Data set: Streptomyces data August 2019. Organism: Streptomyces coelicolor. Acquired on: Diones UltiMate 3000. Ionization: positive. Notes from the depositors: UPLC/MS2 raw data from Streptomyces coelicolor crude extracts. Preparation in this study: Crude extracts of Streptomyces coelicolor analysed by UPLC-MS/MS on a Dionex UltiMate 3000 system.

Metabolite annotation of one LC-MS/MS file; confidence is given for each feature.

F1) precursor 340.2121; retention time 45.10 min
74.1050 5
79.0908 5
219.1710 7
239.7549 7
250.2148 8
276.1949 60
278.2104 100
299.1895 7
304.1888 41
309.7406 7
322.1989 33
C18H30NO5+; most likely C18H29NO5 as [M+H]+. No structure assigned.
Assigned peaks: 250.2148 = C16H28NO+ (C2H2O4 lost); 276.1949 = C17H26NO2+ (CH2O2 + H2O lost); 278.2104 = C17H28NO2+ (CH2O3 lost); 304.1888 = C18H26NO3+ (2 H2O lost); 322.1989 = C18H28NO4+ (H2O lost)

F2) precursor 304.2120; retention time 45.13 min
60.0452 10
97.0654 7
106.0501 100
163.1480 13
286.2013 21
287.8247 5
C15H30NO5+; most likely C15H29NO5 as [M+H]+. No structure assigned.
Assigned peaks: 60.0452 = C2H6NO+; 97.0654 = C6H9O+; 106.0501 = C3H8NO3+; 163.1480 = C12H19+; 286.2013 = C15H28NO4+ (H2O lost)

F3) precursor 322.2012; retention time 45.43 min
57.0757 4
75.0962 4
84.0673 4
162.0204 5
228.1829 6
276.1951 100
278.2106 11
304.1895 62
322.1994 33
Ion formula C18H28NO4+; adduct and structure open.
Assigned peaks: 276.1951 = C17H26NO2+ (CH2O2 lost); 278.2106 = C17H28NO2+ (CO2 lost); 304.1895 = C18H26NO3+ (H2O lost); 322.1994 = C18H28NO4+ precursor

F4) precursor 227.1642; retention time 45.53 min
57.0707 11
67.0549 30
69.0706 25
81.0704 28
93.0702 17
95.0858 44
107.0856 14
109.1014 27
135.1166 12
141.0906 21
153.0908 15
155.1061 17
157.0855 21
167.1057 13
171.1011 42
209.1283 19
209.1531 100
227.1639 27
Ion formula C13H23O3+; adduct and structure open.
Assigned peaks: 57.0707 = C4H9+; 67.0549 = C5H7+; 69.0706 = C5H9+; 81.0704 = C6H9+; 93.0702 = C7H9+; 95.0858 = C7H11+; 107.0856 = C8H11+; 109.1014 = C8H13+; 135.1166 = C10H15+ (C3H8O3 lost); 141.0906 = C8H13O2+ (C5H10O lost); 153.0908 = C9H13O2+ (C4H10O lost); 155.1061 = C9H15O2+ (C4H8O lost); 157.0855 = C8H13O3+ (C5H10 lost); 167.1057 = C10H15O2+ (C3H8O lost); 171.1011 = C9H15O3+ (C4H8 lost); 209.1531 = C13H21O2+ (H2O lost); 227.1639 = C13H23O3+ precursor

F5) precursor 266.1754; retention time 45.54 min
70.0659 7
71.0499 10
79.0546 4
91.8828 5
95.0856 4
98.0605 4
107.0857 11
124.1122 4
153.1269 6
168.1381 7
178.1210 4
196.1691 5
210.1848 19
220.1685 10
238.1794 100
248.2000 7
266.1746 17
Ion formula C15H24NO3+; adduct and structure open.
Assigned peaks: 70.0659 = C4H8N+; 71.0499 = C4H7O+; 79.0546 = C6H7+; 98.0605 = C5H8NO+; 107.0857 = C8H11+; 124.1122 = C8H14N+; 153.1269 = C10H17O+; 168.1381 = C10H18NO+ (C5H6O2 lost); 196.1691 = C12H22NO+ (C3H2O2 lost); 210.1848 = C13H24NO+ (C2O2 lost); 220.1685 = C14H22NO+ (CH2O2 lost); 238.1794 = C14H24NO2+ (CO lost); 266.1746 = C15H24NO3+ precursor

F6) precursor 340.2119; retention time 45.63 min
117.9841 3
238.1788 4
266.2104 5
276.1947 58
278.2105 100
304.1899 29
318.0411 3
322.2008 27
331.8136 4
C18H30NO5+; most likely C18H29NO5 as [M+H]+. No structure assigned.
Assigned peaks: 238.1788 = C14H24NO2+; 266.2104 = C16H28NO2+ (C2H2O3 lost); 276.1947 = C17H26NO2+ (CH2O2 + H2O lost); 278.2105 = C17H28NO2+ (CH2O3 lost); 304.1899 = C18H26NO3+ (2 H2O lost); 322.2008 = C18H28NO4+ (H2O lost)

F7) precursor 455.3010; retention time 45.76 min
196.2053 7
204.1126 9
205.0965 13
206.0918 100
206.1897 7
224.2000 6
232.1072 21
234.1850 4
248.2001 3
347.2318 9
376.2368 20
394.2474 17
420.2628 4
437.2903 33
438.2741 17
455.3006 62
Ion formula C26H39N4O3+; adduct and structure open.
Assigned peaks: 196.2053 = C13H26N+; 204.1126 = C11H14N3O+; 205.0965 = C11H13N2O2+; 206.0918 = C10H12N3O2+; 206.1897 = C14H24N+; 224.2000 = C14H26NO+; 232.1072 = C12H14N3O2+; 234.1850 = C15H24NO+; 347.2318 = C20H31N2O3+; 376.2368 = C24H30N3O+ (C2H9NO2 lost); 394.2474 = C24H32N3O2+ (C2H7NO lost); 437.2903 = C26H37N4O2+ (H2O lost); 438.2741 = C26H36N3O3+ (NH3 lost); 455.3006 = C26H39N4O3+ precursor

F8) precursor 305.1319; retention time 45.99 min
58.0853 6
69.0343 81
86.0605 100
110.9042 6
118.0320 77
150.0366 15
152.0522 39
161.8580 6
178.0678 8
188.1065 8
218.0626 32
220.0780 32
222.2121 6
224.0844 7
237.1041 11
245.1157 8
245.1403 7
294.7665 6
Ion formula C16H21N2O2S+; adduct and structure open.
Assigned peaks: 69.0343 = C4H5O+; 86.0605 = C4H8NO+; 118.0320 = C4H8NOS+; 150.0366 = C8H8NS+; 152.0522 = C8H10NS+; 178.0678 = C10H12NS+; 188.1065 = C12H14NO+; 218.0626 = C12H12NOS+ (C4H9NO lost); 220.0780 = C12H14NOS+ (C4H7NO lost); 237.1041 = C12H17N2OS+ (C4H4O lost)

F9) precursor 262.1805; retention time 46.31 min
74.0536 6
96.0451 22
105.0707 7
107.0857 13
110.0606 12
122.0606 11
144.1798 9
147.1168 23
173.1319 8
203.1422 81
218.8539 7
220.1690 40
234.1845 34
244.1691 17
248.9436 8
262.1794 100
Ion formula C16H24NO2+; adduct and structure open.
Assigned peaks: 96.0451 = C5H6NO+; 105.0707 = C8H9+; 107.0857 = C8H11+; 110.0606 = C6H8NO+; 122.0606 = C7H8NO+; 147.1168 = C11H15+; 173.1319 = C13H17+ (C3H7NO2 lost); 203.1422 = C14H19O+ (C2H5NO lost); 220.1690 = C14H22NO+ (C2H2O lost); 234.1845 = C15H24NO+ (CO lost); 244.1691 = C16H22NO+ (H2O lost); 262.1794 = C16H24NO2+ precursor

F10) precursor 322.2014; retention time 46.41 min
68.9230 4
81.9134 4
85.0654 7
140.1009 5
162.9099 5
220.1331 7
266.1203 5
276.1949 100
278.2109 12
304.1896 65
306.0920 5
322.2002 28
Ion formula C18H28NO4+; adduct and structure open.
Assigned peaks: 85.0654 = C5H9O+; 220.1331 = C13H18NO2+; 276.1949 = C17H26NO2+ (CH2O2 lost); 278.2109 = C17H28NO2+ (CO2 lost); 304.1896 = C18H26NO3+ (H2O lost); 322.2002 = C18H28NO4+ precursor

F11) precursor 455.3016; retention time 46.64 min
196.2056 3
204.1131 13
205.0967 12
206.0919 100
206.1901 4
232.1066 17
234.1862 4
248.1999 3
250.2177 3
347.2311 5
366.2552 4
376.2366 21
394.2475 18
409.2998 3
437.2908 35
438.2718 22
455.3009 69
Ion formula C26H39N4O3+; adduct and structure open.
Assigned peaks: 204.1131 = C11H14N3O+; 205.0967 = C11H13N2O2+; 206.0919 = C10H12N3O2+; 206.1901 = C14H24N+; 232.1066 = C12H14N3O2+; 234.1862 = C15H24NO+; 347.2311 = C20H31N2O3+; 366.2552 = C23H32N3O+ (C3H7NO2 lost); 376.2366 = C24H30N3O+ (C2H9NO2 lost); 394.2475 = C24H32N3O2+ (C2H7NO lost); 437.2908 = C26H37N4O2+ (H2O lost); 438.2718 = C26H36N3O3+ (NH3 lost); 455.3009 = C26H39N4O3+ precursor

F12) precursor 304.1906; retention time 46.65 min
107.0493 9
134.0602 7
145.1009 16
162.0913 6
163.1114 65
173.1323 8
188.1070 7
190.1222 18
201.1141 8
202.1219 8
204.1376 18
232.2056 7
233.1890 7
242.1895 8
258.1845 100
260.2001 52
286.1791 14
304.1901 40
Ion formula C18H26NO3+; adduct and structure open.
Assigned peaks: 107.0493 = C7H7O+; 134.0602 = C8H8NO+; 145.1009 = C11H13+; 162.0913 = C10H12NO+; 163.1114 = C11H15O+; 173.1323 = C13H17+; 188.1070 = C12H14NO+; 190.1222 = C12H16NO+; 202.1219 = C13H16NO+; 204.1376 = C13H18NO+; 232.2056 = C16H26N+ (C2O3 lost); 233.1890 = C16H25O+ (C2HNO2 lost); 242.1895 = C17H24N+ (CH2O3 lost); 258.1845 = C17H24NO+ (CH2O2 lost); 260.2001 = C17H26NO+ (CO2 lost); 286.1791 = C18H24NO2+ (H2O lost); 304.1901 = C18H26NO3+ precursor

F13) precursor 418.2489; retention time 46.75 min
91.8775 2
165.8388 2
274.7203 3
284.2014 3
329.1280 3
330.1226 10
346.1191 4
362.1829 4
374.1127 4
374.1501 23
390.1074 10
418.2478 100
No confident match or formula.

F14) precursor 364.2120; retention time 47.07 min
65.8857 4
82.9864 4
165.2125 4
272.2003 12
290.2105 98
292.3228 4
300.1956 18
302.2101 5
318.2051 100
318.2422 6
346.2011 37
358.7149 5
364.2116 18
C20H30NO5+; most likely C20H29NO5 as [M+H]+. No structure assigned.
Assigned peaks: 272.2003 = C18H26NO+ (C2H4O4 lost); 290.2105 = C18H28NO2+ (C2H2O3 lost); 300.1956 = C19H26NO2+ (CH2O2 + H2O lost); 302.2101 = C19H28NO2+ (CH2O3 lost); 318.2051 = C19H28NO3+ (CH2O2 lost); 346.2011 = C20H28NO4+ (H2O lost); 364.2116 = C20H30NO5+ precursor
Possible structures for C20H29NO5 [M+H]+ (probability): CCCCCCCCCCCC1=C(O)C(=O)C2=C(NC(C(=O)O)C2)C1=O (in silico), p=0.16; not listed, p=0.84

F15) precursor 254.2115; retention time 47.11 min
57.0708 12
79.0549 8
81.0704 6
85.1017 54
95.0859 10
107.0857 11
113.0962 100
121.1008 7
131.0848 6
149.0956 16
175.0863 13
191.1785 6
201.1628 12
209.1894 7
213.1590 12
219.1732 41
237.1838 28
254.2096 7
Ion formula C15H28NO2+; adduct and structure open.
Assigned peaks: 57.0708 = C4H9+; 79.0549 = C6H7+; 81.0704 = C6H9+; 85.1017 = C6H13+; 95.0859 = C7H11+; 107.0857 = C8H11+; 113.0962 = C7H13O+; 121.1008 = C9H13+; 131.0848 = C10H11+; 191.1785 = C14H23+ (CH5NO2 lost); 201.1628 = C15H21+ (2 H2O + NH3 lost); 209.1894 = C14H25O+ (CH3NO lost); 219.1732 = C15H23O+ (H2O + NH3 lost); 237.1838 = C15H25O2+ (NH3 lost); 254.2096 = C15H28NO2+ precursor

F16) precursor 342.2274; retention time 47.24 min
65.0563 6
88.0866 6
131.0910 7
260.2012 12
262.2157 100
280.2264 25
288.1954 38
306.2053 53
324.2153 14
C18H32NO5+; most likely C18H31NO5 as [M+H]+. No structure assigned.
Assigned peaks: 260.2012 = C17H26NO+ (CH6O4 lost); 262.2157 = C17H28NO+ (CH4O4 lost); 280.2264 = C17H30NO2+ (CH2O3 lost); 288.1954 = C18H26NO2+ (3 H2O lost); 306.2053 = C18H28NO3+ (2 H2O lost); 324.2153 = C18H30NO4+ (H2O lost)

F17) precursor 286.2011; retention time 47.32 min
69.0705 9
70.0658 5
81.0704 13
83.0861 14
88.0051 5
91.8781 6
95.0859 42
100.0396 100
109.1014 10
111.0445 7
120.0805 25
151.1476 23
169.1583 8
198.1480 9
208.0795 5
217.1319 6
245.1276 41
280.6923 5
Ion formula C15H28NO4+; adduct and structure open.
Assigned peaks: 69.0705 = C5H9+; 70.0658 = C4H8N+; 81.0704 = C6H9+; 83.0861 = C6H11+; 95.0859 = C7H11+; 100.0396 = C4H6NO2+; 109.1014 = C8H13+; 111.0445 = C6H7O2+; 120.0805 = C8H10N+; 151.1476 = C11H19+; 169.1583 = C11H21O+; 198.1480 = C11H20NO2+ (C4H8O2 lost)

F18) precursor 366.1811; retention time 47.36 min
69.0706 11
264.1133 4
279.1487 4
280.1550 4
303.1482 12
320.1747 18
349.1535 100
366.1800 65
C21H24N3O3+; most likely C21H23N3O3 as [M+H]+. No structure assigned.
Assigned peaks: 69.0706 = C5H9+; 303.1482 = C20H19N2O+ (CH5NO2 lost); 320.1747 = C20H22N3O+ (CH2O2 lost); 349.1535 = C21H21N2O3+ (NH3 lost); 366.1800 = C21H24N3O3+ precursor

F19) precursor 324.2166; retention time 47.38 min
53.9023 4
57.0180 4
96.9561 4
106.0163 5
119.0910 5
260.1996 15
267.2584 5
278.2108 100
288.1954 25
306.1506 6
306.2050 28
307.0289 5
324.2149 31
Ion formula C18H30NO4+; adduct and structure open.
Assigned peaks: 260.1996 = C17H26NO+ (CH2O2 + H2O lost); 278.2108 = C17H28NO2+ (CH2O2 lost); 288.1954 = C18H26NO2+ (2 H2O lost); 306.2050 = C18H28NO3+ (H2O lost); 324.2149 = C18H30NO4+ precursor

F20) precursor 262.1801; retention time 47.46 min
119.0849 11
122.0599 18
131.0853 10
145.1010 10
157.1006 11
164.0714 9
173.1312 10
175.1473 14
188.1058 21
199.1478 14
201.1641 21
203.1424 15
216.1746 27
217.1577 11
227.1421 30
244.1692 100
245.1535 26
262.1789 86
Ion formula C16H24NO2+; adduct and structure open.
Assigned peaks: 119.0849 = C9H11+; 122.0599 = C7H8NO+; 131.0853 = C10H11+; 145.1010 = C11H13+; 157.1006 = C12H13+; 164.0714 = C9H10NO2+ (C7H14 lost); 173.1312 = C13H17+ (C3H7NO2 lost); 175.1473 = C13H19+ (C3H5NO2 lost); 188.1058 = C12H14NO+ (C4H10O lost); 199.1478 = C15H19+ (CH5NO2 lost); 201.1641 = C15H21+ (CH3NO2 lost); 203.1424 = C14H19O+ (C2H5NO lost); 216.1746 = C15H22N+ (CH2O2 lost); 217.1577 = C15H21O+ (CH3NO lost); 227.1421 = C16H19O+ (H2O + NH3 lost); 244.1692 = C16H22NO+ (H2O lost); 245.1535 = C16H21O2+ (NH3 lost); 262.1789 = C16H24NO2+ precursor

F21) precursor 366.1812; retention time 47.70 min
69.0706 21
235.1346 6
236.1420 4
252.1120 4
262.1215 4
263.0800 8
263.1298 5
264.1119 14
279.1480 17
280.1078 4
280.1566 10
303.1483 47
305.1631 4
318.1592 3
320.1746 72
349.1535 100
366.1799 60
C21H24N3O3+; most likely C21H23N3O3 as [M+H]+. No structure assigned.
Assigned peaks: 69.0706 = C5H9+; 236.1420 = C17H18N+; 252.1120 = C15H14N3O+; 262.1215 = C18H16NO+; 263.0800 = C16H11N2O2+; 264.1119 = C16H14N3O+; 279.1480 = C18H19N2O+ (C3H5NO2 lost); 303.1483 = C20H19N2O+ (CH5NO2 lost); 320.1746 = C20H22N3O+ (CH2O2 lost); 349.1535 = C21H21N2O3+ (NH3 lost); 366.1799 = C21H24N3O3+ precursor

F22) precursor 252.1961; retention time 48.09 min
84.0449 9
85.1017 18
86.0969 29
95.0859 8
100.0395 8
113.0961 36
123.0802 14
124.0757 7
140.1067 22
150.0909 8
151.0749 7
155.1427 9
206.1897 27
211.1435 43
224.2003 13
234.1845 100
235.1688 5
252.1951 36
Ion formula C15H26NO2+; adduct and structure open.
Assigned peaks: 84.0449 = C4H6NO+; 85.1017 = C6H13+; 86.0969 = C5H12N+; 95.0859 = C7H11+; 100.0395 = C4H6NO2+; 113.0961 = C7H13O+; 123.0802 = C8H11O+; 124.0757 = C7H10NO+; 140.1067 = C8H14NO+; 150.0909 = C9H12NO+; 151.0749 = C9H11O2+; 155.1427 = C10H19O+ (C5H7NO lost); 206.1897 = C14H24N+ (CH2O2 lost); 224.2003 = C14H26NO+ (CO lost); 234.1845 = C15H24NO+ (H2O lost); 235.1688 = C15H23O2+ (NH3 lost); 252.1951 = C15H26NO2+ precursor

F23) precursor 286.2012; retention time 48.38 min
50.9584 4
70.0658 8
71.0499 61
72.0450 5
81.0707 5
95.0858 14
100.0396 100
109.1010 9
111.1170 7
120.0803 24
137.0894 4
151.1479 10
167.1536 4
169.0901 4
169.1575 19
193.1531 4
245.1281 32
Ion formula C15H28NO4+; adduct and structure open.
Assigned peaks: 70.0658 = C4H8N+; 71.0499 = C4H7O+; 72.0450 = C3H6NO+; 81.0707 = C6H9+; 95.0858 = C7H11+; 100.0396 = C4H6NO2+; 109.1010 = C8H13+; 111.1170 = C8H15+; 120.0803 = C8H10N+; 151.1479 = C11H19+; 169.1575 = C11H21O+

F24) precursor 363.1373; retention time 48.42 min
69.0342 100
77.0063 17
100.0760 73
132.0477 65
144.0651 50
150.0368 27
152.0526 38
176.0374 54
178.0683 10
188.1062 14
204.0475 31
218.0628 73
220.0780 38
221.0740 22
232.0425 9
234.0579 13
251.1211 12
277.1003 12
C18H23N2O4S+; most likely C18H22N2O4S as [M+H]+. No structure assigned.
Assigned peaks: 69.0342 = C4H5O+; 77.0063 = C2H5OS+; 100.0760 = C5H10NO+; 132.0477 = C5H10NOS+; 144.0651 = C6H10NO3+; 150.0368 = C8H8NS+; 152.0526 = C8H10NS+; 176.0374 = C6H10NO3S+; 178.0683 = C10H12NS+; 188.1062 = C12H14NO+; 204.0475 = C11H10NOS+; 218.0628 = C12H12NOS+; 220.0780 = C12H14NOS+; 221.0740 = C11H13N2OS+; 232.0425 = C12H10NO2S+; 234.0579 = C12H12NO2S+; 251.1211 = C13H19N2OS+; 277.1003 = C14H17N2O2S+ (C4H6O2 lost)

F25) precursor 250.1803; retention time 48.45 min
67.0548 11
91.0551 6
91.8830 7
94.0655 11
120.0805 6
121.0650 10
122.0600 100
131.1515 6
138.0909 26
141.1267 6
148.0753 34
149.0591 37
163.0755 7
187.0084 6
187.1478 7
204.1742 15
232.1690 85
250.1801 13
Ion formula C15H24NO2+; adduct and structure open.
Assigned peaks: 67.0548 = C5H7+; 91.0551 = C7H7+; 94.0655 = C6H8N+; 120.0805 = C8H10N+; 121.0650 = C8H9O+; 122.0600 = C7H8NO+; 138.0909 = C8H12NO+; 141.1267 = C9H17O+; 148.0753 = C9H10NO+; 149.0591 = C9H9O2+; 163.0755 = C10H11O2+ (C5H13N lost); 187.1478 = C14H19+ (CH5NO2 lost); 204.1742 = C14H22N+ (CH2O2 lost); 232.1690 = C15H22NO+ (H2O lost); 250.1801 = C15H24NO2+ precursor

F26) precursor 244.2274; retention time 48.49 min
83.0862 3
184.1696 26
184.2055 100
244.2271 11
C14H30NO2+; most likely C14H29NO2 as [M+H]+. No structure assigned.
Assigned peaks: 184.1696 = C11H22NO+ (C3H8O lost); 184.2055 = C12H26N+ (C2H4O2 lost); 244.2271 = C14H30NO2+ precursor
Possible structures for C14H29NO2 [M+H]+ (probability): 3-aminotetradecanoic acid, CCCCCCCCCCCC(N)CC(=O)O, p=0.08; Clavaminol f, CCCCCCCCCC(OC(C)=O)C(C)N, p=0.03; not listed, p=0.89

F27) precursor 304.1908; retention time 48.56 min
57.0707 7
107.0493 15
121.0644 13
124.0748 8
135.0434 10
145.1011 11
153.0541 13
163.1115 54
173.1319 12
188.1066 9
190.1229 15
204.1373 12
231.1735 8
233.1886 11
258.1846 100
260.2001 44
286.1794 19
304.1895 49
Ion formula C18H26NO3+; adduct and structure open.
Assigned peaks: 57.0707 = C4H9+; 107.0493 = C7H7O+; 121.0644 = C8H9O+; 124.0748 = C7H10NO+; 135.0434 = C8H7O2+; 145.1011 = C11H13+; 153.0541 = C8H9O3+; 163.1115 = C11H15O+; 173.1319 = C13H17+; 188.1066 = C12H14NO+; 190.1229 = C12H16NO+; 204.1373 = C13H18NO+; 231.1735 = C16H23O+ (C2H3NO2 lost); 233.1886 = C16H25O+ (C2HNO2 lost); 258.1846 = C17H24NO+ (CH2O2 lost); 260.2001 = C17H26NO+ (CO2 lost); 286.1794 = C18H24NO2+ (H2O lost); 304.1895 = C18H26NO3+ precursor

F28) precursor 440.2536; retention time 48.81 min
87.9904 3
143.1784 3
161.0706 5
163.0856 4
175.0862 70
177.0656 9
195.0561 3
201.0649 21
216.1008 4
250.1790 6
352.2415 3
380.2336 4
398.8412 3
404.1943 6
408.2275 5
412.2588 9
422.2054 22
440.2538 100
Not annotated.

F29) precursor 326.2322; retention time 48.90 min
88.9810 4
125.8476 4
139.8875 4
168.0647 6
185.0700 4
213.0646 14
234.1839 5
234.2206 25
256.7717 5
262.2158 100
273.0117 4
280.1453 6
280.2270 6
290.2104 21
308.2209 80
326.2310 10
C18H32NO4+; most likely C18H31NO4 as [M+H]+. No structure assigned.
Assigned peaks: 168.0647 = C8H10NO3+; 234.1839 = C15H24NO+ (C3H8O3 lost); 234.2206 = C16H28N+ (C2H4O4 lost); 262.2158 = C17H28NO+ (CH2O2 + H2O lost); 280.2270 = C17H30NO2+ (CH2O2 lost); 290.2104 = C18H28NO2+ (2 H2O lost); 308.2209 = C18H30NO3+ (H2O lost); 326.2310 = C18H32NO4+ precursor
